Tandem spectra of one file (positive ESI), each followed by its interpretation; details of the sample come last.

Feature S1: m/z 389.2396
60.0447 4 C2H6NO+
86.0965 100 C5H12N+
87.0553 7 C3H7N2O+
128.1068 3
129.1023 4
173.1284 76 C8H17N2O2+
189.1233 40 C8H17N2O3+
201.1232 33 C9H17N2O3+
314.2063 4 C15H28N3O4+ (loss of C2H5NO2)
Assignment: Ion C17H33N4O6+, likely [M+H]+ of C17H32N4O6; structure open. Class: Polypeptides. Confidence 0.98. Retention time: 2.5 min.
Candidates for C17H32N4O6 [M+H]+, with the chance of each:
- CC(C)CC(NC(=O)C(N)CO)C(=O)NC(CC(C)C)C(=O)NCC(=O)O (in silico): 0.12
- CCC(C)C(NC(=O)C(N)CO)C(=O)NC(CC(C)C)C(=O)NCC(=O)O (in silico): 0.03
- not listed: 0.85

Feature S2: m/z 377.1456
57.0339 5 C3H5O+
69.0338 10 C4H5O+
71.0494 3 C4H7O+
75.0443 3 C3H7O2+
81.0335 3 C5H5O+
99.0440 9 C5H7O2+
172.0868 6 C10H10N3+
216.0769 5 C11H10N3O2+
243.0875 92
244.0916 4
359.1349 5 C17H19N4O5+ (loss of H2O)
377.1456 100 C17H21N4O6+ (precursor)
Assignment: [M+H]+ of Riboflavin (C17H20N4O6); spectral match. Cc1cc2nc3c(=O)[nH]c(=O)nc-3n(CC(O)C(O)C(O)CO)c2cc1C No standard was run, so an isomer is possible. Retention time: 2.5 min.

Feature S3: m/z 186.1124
55.0547 4 C4H7+
83.0856 11 C6H11+
84.9598 9
126.0913 100 C7H12NO+ (loss of C2H4O2)
186.1124 36 C9H16NO3+ (precursor)
Assignment: Ion C9H16NO3+, likely [M+H]+ of C9H15NO3; structure open. Confidence 0.93. Retention time: 2.6 min.

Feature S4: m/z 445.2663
70.0654 24 C4H8N+
72.0811 31 C4H10N+
84.0809 9 C5H10N+
86.0965 100 C5H12N+
87.0999 4
102.0552 4
110.0712 6 C5H8N3+
120.0806 4 C8H10N+
129.1019 18 C6H13N2O+
132.1018 7 C6H14NO2+
157.1335 5 C8H17N2O+
200.1038 4
203.1389 9 C9H19N2O3+
212.1919 4
215.1405 6
229.1205 4
243.1339 24 C11H19N2O4+
380.1415 4
400.0886 4
405.2248 71
Assignment: Ion C20H37N4O7+, likely [M+H]+ of C20H36N4O7; structure open. Confidence 0.90. Retention time: 2.6 min.

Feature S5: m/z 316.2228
86.0965 93 C5H12N+
132.1021 5 C6H14NO2+
157.1336 100 C8H17N2O+
185.1284 23 C9H17N2O2+
Assignment: Ion C15H30N3O4+, likely [M+H]+ of C15H29N3O4; structure open. Confidence 1.00. Retention time: 2.6 min.
Candidates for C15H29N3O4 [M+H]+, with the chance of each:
- Ala-Ile-Ile, CCC(C)C(NC(=O)C(NC(=O)C(C)N)C(C)CC)C(=O)O: 0.08
- Ala-Ile-Leu, CCC(C)C(NC(=O)C(C)N)C(=O)NC(CC(C)C)C(=O)O: 0.06
- Ala-Leu-Ile, CCC(C)C(NC(=O)C(CC(C)C)NC(=O)C(C)N)C(=O)O: 0.05
- Ala-Leu-Leu, CC(C)CC(NC(=O)C(CC(C)C)NC(=O)C(C)N)C(=O)O: 0.03
- not listed: 0.78

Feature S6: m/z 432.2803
70.0655 12
72.0810 10
86.0964 44
87.0438 8 C4H7O2+
89.0597 100 C4H9O2+
120.0807 3
129.1021 6
133.0860 65 C6H13O3+
177.1124 20 C8H17O4+
245.1855 3
415.2538 17 C18H39O10+ (loss of NH3)
Assignment: The ion is C18H42NO10+. Confidence 1.00. Retention time: 2.6 min.

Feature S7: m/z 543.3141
63.8912 5
66.9595 6
70.0654 76 C4H8N+
72.0809 11 C4H10N+
84.0808 11 C5H10N+
86.0965 73 C5H12N+
120.0810 11 C8H10N+
129.1019 6 C6H13N2O+
130.0863 5 C6H12NO2+
136.0754 6 C8H10NO+
141.1020 8 C7H13N2O+
155.1178 8 C8H15N2O+
183.1123 7 C9H15N2O2+
200.1388 100 C9H18N3O2+
203.1030 75
213.1225 7 C10H17N2O3+
215.1408 5
218.8319 5
228.1346 72 C10H18N3O3+
244.0824 6
253.0166 6
314.1898 6
341.2164 13 C15H33O8+
530.0880 6
Assignment: Ion C24H43N6O8+, likely [M+H]+ of C24H42N6O8; structure open. Confidence 0.99. Retention time: 2.6 min.

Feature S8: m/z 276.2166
70.0654 6 C4H8N+
81.0700 10 C6H9+
84.0810 9 C5H10N+
86.0965 9 C5H12N+
119.0849 6 C9H11+
120.0809 10 C8H10N+
258.2057 49 C14H28NO3+ (loss of H2O)
276.2170 100 C14H30NO4+ (precursor)
Assignment: Best ion formula, uncertain: C14H30NO4+. Confidence 0.66. Retention time: 2.7 min.

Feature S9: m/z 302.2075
70.0654 6 C4H8N+
86.0965 85 C5H12N+
129.1022 4 C6H13N2O+
132.1019 15 C6H14NO2+
143.1179 100 C7H15N2O+
144.1214 3
171.1129 19
263.1389 4
Assignment: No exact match. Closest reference: ValylIsoleucine, CCC(C)C(NC(=O)C(N)C(C)C)C(=O)O ([M+H]+ 231.1703), shifted by +71.0371 (+C3H5NO). So [M+H]+ of C14H27N3O4. Treat the relationship as a lead only. Retention time: 2.7 min.

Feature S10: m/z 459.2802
56.0499 4 C3H6N+
70.0655 23 C4H8N+
72.0810 84 C4H10N+
84.0443 8 C4H6NO+
84.0807 19 C5H10N+
86.0966 100 C5H12N+
89.0598 91 C4H9O2+
116.0705 7 C5H10NO2+
120.0807 8 C8H10N+
129.1022 24 C6H13N2O+
132.1016 8 C6H14NO2+
133.0860 63 C6H13O3+
136.0756 7 C8H10NO+
143.1185 5 C7H15N2O+
177.1116 8 C8H17O4+
183.1132 5 C9H15N2O2+
199.1804 11 C11H23N2O+
201.1236 31 C9H17N2O3+
215.1388 7 C10H19N2O3+
229.1185 20 C10H17N2O4+
231.1710 11 C11H23N2O3+
373.2591 5
Assignment: Ion C21H39N4O7+, likely [M+H]+ of C21H38N4O7; structure open. Confidence 0.92. Retention time: 2.7 min.

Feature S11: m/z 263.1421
56.0500 36 C3H6N+
61.0111 10 C2H5S+
74.0603 8 C3H8NO+
84.0808 6 C5H10N+
86.0965 12 C5H12N+
104.0528 100 C4H10NS+
132.1020 4
215.1396 10 C10H19N2O3+ (loss of CH4S)
263.1416 6 C11H23N2O3S+ (precursor)
Assignment: Ion C11H23N2O3S+, likely [M+H]+ of C11H22N2O3S; structure open. Class: Carboxylic acids and derivatives. Confidence 1.00. Retention time: 2.7 min.
Candidates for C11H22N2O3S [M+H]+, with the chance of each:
- methionylisoleucine, CCC(C)C(NC(=O)C(N)CCSC)C(=O)O: 0.30
- Met-Leu, CSCCC(N)C(=O)NC(CC(C)C)C(=O)O: 0.17
- not listed: 0.53

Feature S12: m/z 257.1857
86.0965 100 C5H12N+
98.0964 7 C6H12N+
116.1070 3
140.0685 4
144.1019 10 C7H14NO2+
155.1179 14 C8H15N2O+
201.1229 10 C9H17N2O3+ (loss of C4H8)
257.1853 6 C13H25N2O3+ (precursor)
Assignment: Ion C13H25N2O3+, likely [M+H]+ of C13H24N2O3; structure open. Confidence 0.87. Retention time: 2.8 min.

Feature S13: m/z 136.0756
53.9395 3
71.0432 4
84.9599 6
91.0543 21 C7H7+ (loss of CH3NO)
93.0699 5 C7H9+ (loss of HNCO)
98.8927 4
108.0805 5 C7H10N+ (loss of CO)
136.0756 100 C8H10NO+ (precursor)
Assignment: The ion is C8H10NO+. Confidence 0.97. Retention time: 2.8 min.

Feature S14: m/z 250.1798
55.0547 11 C4H7+
59.0496 11 C3H7O+
61.9684 2
69.0701 2 C5H9+
84.0809 3 C5H10N+
86.0965 2 C5H12N+
97.9618 2
101.0598 15 C5H9O2+
135.9318 3
136.1124 5 C9H14N+
150.1279 49 C10H16N+
193.0852 4
218.8683 3
226.9543 3
250.1802 100 C15H24NO2+ (precursor)
Assignment: The ion is C15H24NO2+. Confidence 1.00. Retention time: 2.8 min.

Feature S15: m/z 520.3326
70.0654 14
72.0810 6
86.0968 10
87.0442 8 C4H7O2+
89.0597 100 C4H9O2+
133.0859 65 C6H13O3+
177.1124 20 C8H17O4+
247.1106 6 C18H15O+
503.3068 11 C22H47O12+ (loss of NH3)
Assignment: The ion is C22H50NO12+. Class: Organooxygen compounds. Confidence 0.98. Retention time: 2.9 min.

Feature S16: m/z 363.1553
70.0654 4 C4H8N+
86.0965 5 C5H12N+
108.0808 4 C7H10N+
124.0757 3
136.0758 4 C8H10NO+
152.0707 42 C8H10NO2+
166.0863 41 C9H12NO2+
168.0656 5 C8H10NO3+
194.0812 100 C10H12NO3+
195.0853 5
204.0318 4
275.1389 11 C15H19N2O3+ (loss of C3H4O3)
303.1331 11 C16H19N2O4+ (loss of C2H4O2)
317.1492 5 C17H21N2O4+ (loss of CH2O2)
335.1608 3
345.1444 11 C18H21N2O5+ (loss of H2O)
Assignment: Best ion formula, uncertain: C18H23N2O6+. Confidence 0.50. Retention time: 2.9 min.

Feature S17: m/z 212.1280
55.0547 7 C4H7+
83.0857 8 C6H11+
97.1012 6 C7H13+
98.0600 3
124.1122 14 C8H14N+ (loss of C3H4O3)
126.0914 10 C7H12NO+ (loss of C4H6O2)
138.1278 18 C9H16N+ (loss of C2H2O3)
152.1070 8 C9H14NO+ (loss of C2H4O2)
166.1227 17 C10H16NO+ (loss of CH2O2)
194.1175 100 C11H16NO2+ (loss of H2O)
195.1217 6
Assignment: Ion C11H18NO3+, likely [M+H]+ of C11H17NO3; structure open. Confidence 0.85. Retention time: 2.9 min.

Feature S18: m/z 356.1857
58.0656 54 C3H8N+
70.0654 16 C4H8N+
72.0811 8 C4H10N+
84.0809 10 C5H10N+
86.0964 36 C5H12N+
103.0389 6 C4H7O3+
110.0711 4
120.0808 5 C8H10N+
126.0912 5 C7H12NO+
129.1026 6
130.0489 6
136.0758 10 C8H10NO+
162.0381 8
176.0539 9
177.0046 4
180.0664 5 C9H10NO3+
195.0660 5 C10H11O4+
214.0534 16
248.0836 9
264.0779 6
279.1013 52 C18H15O3+ (loss of C3H11NO)
280.1082 9 C18H16O3+•
285.1881 6
296.1023 6
302.9236 4
311.1268 39 C19H19O4+ (loss of C2H7N)
315.1113 4
356.1864 100 C21H26NO4+ (precursor)
Assignment: The ion is C21H26NO4+. Confidence 0.99. Retention time: 3.0 min.

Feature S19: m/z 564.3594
70.0655 7
72.0811 7
86.0965 10
87.0441 10 C4H7O2+
89.0598 100 C4H9O2+
133.0860 66 C6H13O3+
177.1120 20 C8H17O4+
302.1966 9 C15H28NO5+
320.2076 6
447.3510 3
547.3311 3
Assignment: The ion is C24H54NO13+. Class: Organooxygen compounds. Confidence 1.00. Retention time: 3.0 min.

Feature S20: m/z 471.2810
70.0655 28 C4H8N+
72.0812 16 C4H10N+
84.0810 5 C5H10N+
86.0966 100 C5H12N+
102.0550 4
116.0706 32 C5H10NO2+
136.0757 3
140.0683 3
215.1391 35 C10H19N2O3+
229.1541 36 C11H21N2O3+
243.1339 71 C11H19N2O4+
244.1362 3
356.2197 5
417.7674 3
Assignment: Ion C22H39N4O7+, likely [M+H]+ of C22H38N4O7; structure open. Confidence 1.00. Retention time: 3.0 min.

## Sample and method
Organism or sample type: Rattus norvegicus
Acquired on: maXis
Method: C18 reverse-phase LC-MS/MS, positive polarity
Material: feces
Data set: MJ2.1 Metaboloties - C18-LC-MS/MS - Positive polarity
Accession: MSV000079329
